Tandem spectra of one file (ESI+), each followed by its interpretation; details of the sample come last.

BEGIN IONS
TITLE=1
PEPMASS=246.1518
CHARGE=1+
55.0548 3
61.0112 11 C2H5S+
67.0546 14 C5H7+
69.0703 8 C5H9+
79.0544 3
81.0701 15 C6H9+
84.0446 3
91.0543 13 C7H7+
93.0700 7 C7H9+
105.0700 10 C8H9+
107.0856 24 C8H11+
109.0649 3
109.1013 100 C8H13+
110.1046 3
123.1168 13 C9H15+
129.0662 3
130.0652 4
133.1012 42 C10H13+
136.0758 5
141.0733 7 C8H13S+
151.1119 20 C10H15O+
170.0602 29
171.0634 8
183.0840 3
186.1313 5 C10H20NS+
201.0938 3
229.1257 43 C12H21O2S+
246.1518 4 precursor
END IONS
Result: The ion is C12H24NO2S+. RT = 3.3 min

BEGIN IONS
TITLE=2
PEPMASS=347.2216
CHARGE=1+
60.0813 11
81.0701 18 C6H9+
85.0286 79 C4H5O2+
93.0700 17 C7H9+
95.0856 16 C7H11+
105.0700 10 C8H9+
107.0856 17 C8H11+
109.1013 10 C8H13+
119.0858 11 C9H11+
121.1013 14 C9H13+
130.0500 27
133.1012 9 C10H13+
135.1167 13 C10H15+
145.1011 10 C11H13+
147.1170 18 C11H15+
149.1326 50 C11H17+
159.1168 10 C12H15+
165.0911 10 C10H13O2+
167.1431 13 C11H19O+
225.1641 12 C17H21+
243.1742 17 C17H23O+
251.1792 9 C19H23+
269.1920 17
293.1884 9
299.2001 14 C20H27O2+
311.1996 26 C21H27O2+
329.2110 45 C21H29O3+
347.2226 100 precursor
END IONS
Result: The ion is C21H31O4+. RT = 3.3 min

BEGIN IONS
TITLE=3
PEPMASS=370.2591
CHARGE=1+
60.0813 20 C3H10N+
67.0546 6 C5H7+
70.0655 11 C4H8N+
71.0495 5 C4H7O+
81.0701 23 C6H9+
83.0857 6 C6H11+
85.0286 56 C4H5O2+
85.0649 11 C5H9O+
91.0542 5 C7H7+
93.0700 11 C7H9+
95.0856 11 C7H11+
99.0804 7 C6H11O+
107.0856 14 C8H11+
109.1013 5 C8H13+
111.0805 6 C7H11O+
121.1012 11 C9H13+
123.1168 5 C9H15+
131.0855 6 C10H11+
133.1013 24 C10H13+
135.1167 5 C10H15+
144.1020 7 C7H14NO2+
147.1170 5 C11H15+
149.1327 11 C11H17+
163.1483 26 C12H19+
173.1326 10 C13H17+
191.1430 11 C13H19O+
209.1536 11 C13H21O2+
370.2592 100 precursor
END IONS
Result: acylcarnitine; CAR 13:2;O; C20H35NO5; [M+H]+. RT = 3.3 min

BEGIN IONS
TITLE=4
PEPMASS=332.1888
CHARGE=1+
67.0546 9 C5H7+
81.0700 32 C6H9+
85.0285 10 C4H5O2+
93.0699 17 C7H9+
95.0856 30 C7H11+
107.0491 8 C7H7O+
107.0855 12 C8H11+
109.1012 10 C8H13+
119.0856 8 C9H11+
121.0648 21 C8H9O+
131.0856 13 C10H11+
135.0804 20 C9H11O+
149.1326 29 C11H17+
159.1170 18 C12H15+
173.1326 66 C13H17+
177.1275 10 C12H17O+
183.1169 14 C14H15+
191.1430 38 C13H19O+
195.1379 9 C12H19O2+
201.1274 44 C14H17O+
209.1536 34 C13H21O2+
219.1382 100 C14H19O2+
237.1486 68 C14H21O3+
255.1590 85 C14H23O4+
269.1230 9
287.1318 8 C14H23O4S+
315.1619 40 C16H27O4S+
332.1887 22 precursor
END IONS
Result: The ion is C16H30NO4S+. RT = 3.3 min

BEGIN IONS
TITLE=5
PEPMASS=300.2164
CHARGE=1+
60.0813 8 C3H10N+
69.0702 4 C5H9+
73.0287 3
85.0285 100 C4H5O2+
111.1168 3
139.1118 10 C9H15O+
144.1019 2
157.0497 2
157.1225 4
241.1435 19 C13H21O4+
300.2164 41 precursor
END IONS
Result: Lipid: CAR 9:1 (C16H29NO4, [M+H]+). RT = 3.4 min

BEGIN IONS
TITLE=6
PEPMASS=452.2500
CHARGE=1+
71.0859 10 C5H11+
81.0701 11 C6H9+
85.1014 13 C6H13+
93.0700 10 C7H9+
95.0857 18 C7H11+
99.0806 20 C6H11O+
107.0856 10 C8H11+
109.1013 12 C8H13+
113.0962 27 C7H13O+
121.1014 13 C9H13+
123.0806 6 C8H11O+
135.0806 7 C9H11O+
139.1119 34 C9H15O+
141.0184 12 C6H5O4+
149.0963 10 C10H13O+
163.1484 12 C12H19+
177.1639 11 C13H21+
187.1484 18 C14H19+
205.1590 31 C14H21O+
223.1697 100 C14H23O2+
224.1729 7
231.1381 6 C15H19O2+
241.1801 26 C14H25O3+
259.1321 6
259.1902 10 C14H27O4+
275.1765 15
277.1421 8
447.3463 6
END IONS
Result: Ion C20H38NO10+, likely [M+NH4]+ of C20H34O10; structure open. RT = 3.2 min

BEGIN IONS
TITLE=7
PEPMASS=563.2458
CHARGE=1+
85.0286 6 C4H5O2+
114.0662 8
141.0177 2
181.0107 5 C6H6NaO5+
199.0213 28 C6H8NaO6+
386.2886 4
387.2145 100 C21H32NaO5+
388.2172 8
405.2252 2
428.2415 2
563.2468 23 precursor
END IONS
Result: Ion C27H40NaO11+, likely [M+Na]+ of C27H40O11; structure open. RT = 3.3 min.
Structure candidates for C27H40O11 [M+Na]+, most likely first: Tetrahydroaldosterone-3-glucuronide, CC12CCC(OC3OC(C(=O)O)C(O)C(O)C3O)CC1CCC1C2C2CC3(C(O)O2)C(C(=O)CO)CCC13 (16%); CC12CCC(O)CC1CCC1C2C(=O)CC2(C)C1CCC2(O)C(=O)COC1OC(C(=O)O)C(O)C(O)C1O (12%); none of these (72%)

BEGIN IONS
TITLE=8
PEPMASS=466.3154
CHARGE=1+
76.0396 42 C2H6NO2+
81.0701 21 C6H9+
95.0856 17 C7H11+
107.0856 17 C8H11+
109.1012 13 C8H13+
121.1011 14 C9H13+
133.1013 14 C10H13+
135.1169 13 C10H15+
145.1013 14 C11H13+
147.1168 13 C11H15+
158.0812 15 C7H12NO3+
159.1170 26 C12H15+
161.1327 15 C12H17+
199.1482 15 C15H19+
209.1331 28 C16H17+
211.1486 14 C16H19+
213.1642 18 C16H21+
227.1437 24 C16H19O+
237.1845 17
253.1953 16
271.1693 14
289.1799 39
290.1832 25
319.2420 43 C24H31+
337.2527 72 C24H33O+
412.2849 100 C26H38NO3+
413.2892 12
430.2950 32 C26H40NO4+
END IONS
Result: C26H43NO6, [M+H]+: glycocholic acid or an isomer (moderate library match). CC(CCC(=O)NCC(=O)O)C1CCC2C3C(O)CC4CC(O)CCC4(C)C3CC(O)C12C. RT = 3.3 min

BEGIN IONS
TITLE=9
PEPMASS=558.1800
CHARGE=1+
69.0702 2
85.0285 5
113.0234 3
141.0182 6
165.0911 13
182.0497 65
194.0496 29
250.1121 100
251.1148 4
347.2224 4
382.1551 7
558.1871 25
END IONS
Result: Unassigned. RT = 3.4 min

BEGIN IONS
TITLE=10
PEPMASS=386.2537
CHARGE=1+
60.0813 24 C3H10N+
69.0702 4
81.0701 10 C6H9+
83.0857 3
85.0286 95 C4H5O2+
91.0542 2
93.0699 4
95.0856 12 C7H11+
97.0648 3
105.0699 5 C8H9+
107.0855 3
119.0855 6 C9H11+
121.1012 4
123.0805 3
133.1012 5 C10H13+
135.1169 4
137.1325 5 C10H17+
144.1020 6 C7H14NO2+
147.1169 5 C11H15+
161.1326 26 C12H17+
171.1170 5 C13H15+
179.1431 17 C12H19O+
189.1274 6 C13H17O+
207.1381 6 C13H19O2+
281.1744 7 C16H25O4+
309.1692 3
327.1801 4
386.2538 100 precursor
END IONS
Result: acylcarnitine; CAR 13:2;O2; C20H35NO6; [M+H]+. RT = 3.3 min

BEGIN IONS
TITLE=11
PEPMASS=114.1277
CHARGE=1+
55.0548 100 C4H7+
69.0702 78 C5H9+
71.0294 62
71.0495 2
72.0811 5 C4H10N+
72.9375 7
73.0651 12
80.0346 18
86.0715 21
97.0649 8
97.1011 16 C7H13+
104.0819 8
114.1278 91 precursor
END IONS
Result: The ion is C7H16N+. Possibly formed in the source. RT = 3.3 min

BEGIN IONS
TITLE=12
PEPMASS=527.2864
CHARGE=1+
81.0701 4
85.0286 5 C4H5O2+
95.0857 5 C7H11+
97.0285 3
107.0855 4
109.1013 3
121.1013 3
133.1012 3
135.1169 5 C10H15+
141.0183 30 C6H5O4+
145.1013 3
147.1169 3
149.1326 7 C11H17+
151.0756 8 C9H11O2+
159.0290 5 C6H7O5+
159.1171 4 C12H15+
191.1068 4
251.1621 4
253.1955 6 C19H25+
255.2109 6 C19H27+
271.2057 3
279.2106 9 C21H27+
297.2208 15 C21H29O+
302.2191 3
315.2318 22 C21H31O2+
333.2424 100 C21H33O3+
334.2455 9
351.2533 12 C21H35O4+
END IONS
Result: Ion C27H43O10+, likely [M+H]+ of C27H42O10; structure open. Class: Steroids and steroid derivatives. RT = 3.2 min.
Structure candidates for C27H42O10 [M+H]+, most likely first: CC12CC(=O)C3C(CCC4CC(OC5OC(C(=O)O)C(O)C(O)C5O)CCC43C)C1CCC2C(O)CO (8%); CC12CCC(O)CC1CCC1C2CCC2(C)C1CCC2(O)C(=O)COC1OC(C(=O)O)C(O)C(O)C1O (4%); none of these (88%)

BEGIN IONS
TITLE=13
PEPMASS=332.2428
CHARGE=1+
60.0813 12 C3H10N+
69.0703 4
85.0285 100 C4H5O2+
86.0318 2
103.0390 5 C4H7O3+
135.1168 4 C10H15+
144.1020 4
145.0496 11 C6H9O4+
153.1275 5 C10H17O+
255.1588 4 C14H23O4+
273.1691 3
332.2430 58 precursor
END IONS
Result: CAR 10:0;O, C17H33NO5, [M+H]+; acylcarnitine by its class-specific fragments. RT = 3.4 min

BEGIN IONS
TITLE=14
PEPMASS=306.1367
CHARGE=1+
55.0184 26 C3H3O+
55.0548 13 C4H7+
76.0218 51 C2H6NS+
81.0701 6 C6H9+
83.0857 6 C6H11+
84.0446 13 C4H6NO+
88.0395 7 C3H6NO2+
97.1012 21 C7H13+
102.0550 7 C4H8NO2+
107.0857 4 C8H11+
115.0577 4 C6H11S+
118.0321 87 C4H8NOS+
122.0270 4 C3H8NO2S+
125.0961 100 C8H13O+
130.0499 18 C5H8NO3+
143.1068 6 C8H15O2+
146.0271 71 C5H8NO2S+
149.0962 39 C10H13O+
150.0997 6
180.1020 45 C10H14NO2+
181.1054 9
200.1103 57 C10H18NOS+
218.1212 12 C10H20NO2S+
224.1105 17 C12H18NOS+
242.1209 16 C12H20NO2S+
246.1155 8 C11H20NO3S+
247.0995 11 C11H19O4S+
260.1312 23 C12H22NO3S+
END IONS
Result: Ion C13H24NO5S+, likely [M+H]+ of C13H23NO5S; structure open. RT = 3.4 min

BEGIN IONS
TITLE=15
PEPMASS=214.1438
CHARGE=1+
55.0547 6 C4H7+
69.0339 2
69.0702 100 C5H9+
70.0736 3
76.0396 35 C2H6NO2+
81.0701 6 C6H9+
83.0492 3
83.0857 3
90.0551 4 C3H8NO2+
93.0700 4
95.0856 8 C7H11+
97.0649 6 C6H9O+
97.1013 8 C7H13+
111.1169 72 C8H15+
112.1202 3
121.1012 13 C9H13+
139.1118 62 C9H15O+
140.1151 3
168.1379 3
214.1439 22 precursor
END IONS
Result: The ion is C11H20NO3+. RT = 3.3 min

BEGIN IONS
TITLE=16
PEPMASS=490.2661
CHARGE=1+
60.0812 5 C3H10N+
69.0702 7 C5H9+
73.0287 3
83.0856 2
85.0286 100 C4H5O2+
95.0856 3
107.0856 2
135.1169 4 C10H15+
141.0181 2
144.1020 3
149.0233 3
153.1275 12 C10H17O+
157.0498 8 C7H9O4+
171.1381 3
227.1182 2
255.1590 24 C14H23O4+
261.1848 2
297.1234 3
314.2320 66 C17H32NO4+
315.2362 5
490.2652 25 precursor
END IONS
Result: The ion is C23H40NO10+. Class: Fatty Acyls. RT = 3.3 min

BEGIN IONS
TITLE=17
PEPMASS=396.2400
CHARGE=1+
60.0813 29 C3H10N+
79.0544 8 C6H7+
81.0701 7 C6H9+
85.0286 96 C4H5O2+
91.0543 7 C7H7+
93.0700 10 C7H9+
95.0856 6 C7H11+
105.0700 11 C8H9+
107.0492 11 C7H7O+
119.0855 6 C9H11+
121.0649 16 C8H9O+
123.0805 5 C8H11O+
129.0699 7 C10H9+
131.0855 5 C10H11+
133.0649 20 C9H9O+
133.1013 11 C10H13+
144.1020 9 C7H14NO2+
145.1010 4 C11H13+
147.1169 11 C11H15+
157.1013 9 C12H13+
171.1170 17 C13H15+
175.1120 9 C12H15O+
189.1274 9 C13H17O+
199.1118 10 C14H15O+
217.1226 16 C14H17O2+
235.1324 5 C14H19O3+
319.1544 5 C18H23O5+
396.2387 100 precursor
END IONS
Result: [M+H]+ of CAR 14:4;O2, C21H33NO6 (rule-based lipid annotation). RT = 3.3 min

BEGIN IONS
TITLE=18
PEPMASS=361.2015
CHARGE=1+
60.0812 13
81.0701 8 C6H9+
85.0285 100 C4H5O2+
86.0319 9
93.0699 7 C7H9+
95.0856 7 C7H11+
97.0649 5 C6H9O+
105.0700 7 C8H9+
107.0856 6 C8H11+
119.0855 4
121.0648 13 C8H9O+
121.1012 10 C9H13+
122.0270 5
135.0805 5 C9H11O+
135.1167 4 C10H15+
145.1012 7 C11H13+
147.0804 4 C10H11O+
163.1118 57 C11H15O+
163.1482 4 C12H19+
181.1588 4
194.0811 5
267.1739 4
283.1931 8
299.1642 4 C19H23O3+
301.1783 4
325.1792 4
343.1908 7 C21H27O4+
361.2014 89 precursor
END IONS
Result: Ion C21H29O5+, likely [M+H]+ of C21H28O5; structure open. RT = 3.3 min.
Structure candidates for C21H28O5 [M+H]+, most likely first: Cortisone, CC12CCC(=O)C=C1CCC1C2C(=O)CC2(C)C1CCC2(O)C(=O)CO (33%); CC12CCC(=O)C=C1CCC1C2C(=O)CC2(C)C(C(=O)CO)CCC12O (5%); CC(=O)C1CCC2C3CCC4=CC(=O)C(O)(O)CC4(C)C3C(=O)CC12C (5%); none of these (57%)

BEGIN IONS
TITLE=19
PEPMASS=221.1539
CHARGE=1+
67.0546 4
76.0396 4
79.0545 11 C6H7+
81.0701 8 C6H9+
91.0543 70 C7H7+
93.0700 11 C7H9+
95.0856 6 C7H11+
105.0336 6 C7H5O+
105.0699 18 C8H9+
107.0492 6 C7H7O+
107.0855 7 C8H11+
117.0699 11 C9H9+
119.0856 100 C9H11+
121.1012 6 C9H13+
126.0551 4
129.0699 12
133.1012 6 C10H13+
138.0550 5
147.0805 59 C10H11O+
147.1168 4 C11H15+
159.1171 4 C12H15+
161.1327 22 C12H17+
175.1482 5 C13H19+
181.0722 7
185.1326 6 C14H17+
202.1674 3
203.1434 8 C14H19O+
221.1540 15 precursor
END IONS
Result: The ion is C14H21O2+. RT = 3.4 min

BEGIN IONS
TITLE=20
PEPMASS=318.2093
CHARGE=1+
67.0547 14 C5H7+
69.0703 7 C5H9+
79.0545 9 C6H7+
81.0701 34 C6H9+
83.0857 7 C6H11+
93.0700 20 C7H9+
95.0856 29 C7H11+
105.0700 7 C8H9+
107.0856 20 C8H11+
109.1013 17 C8H13+
119.0855 8 C9H11+
121.1013 24 C9H13+
123.1168 16 C9H15+
131.0856 10 C10H11+
135.0806 8 C9H11O+
135.1168 7 C10H15+
145.1013 9 C11H13+
149.0962 7 C10H13O+
161.1327 16 C12H17+
163.1483 100 C12H19+
177.1639 9 C13H21+
187.1483 33 C14H19+
205.1589 25 C14H21O+
223.1697 14 C14H23O2+
237.1307 15 C14H21OS+
283.1729 19 C16H27O2S+
301.1828 37 C16H29O3S+
318.2099 16 precursor
END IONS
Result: The ion is C16H32NO3S+. RT = 3.3 min

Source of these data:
Source: Homo sapiens
Acquired on: Q Exactive
Study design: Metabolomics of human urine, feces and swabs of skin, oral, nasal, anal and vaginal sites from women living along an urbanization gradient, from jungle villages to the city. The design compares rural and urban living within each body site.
Sample: extract: methanol; method: C18 positive ESI, Q Exactive; material: urine; clinical group: healthy
Project: Amerindians UrbanizationGradient
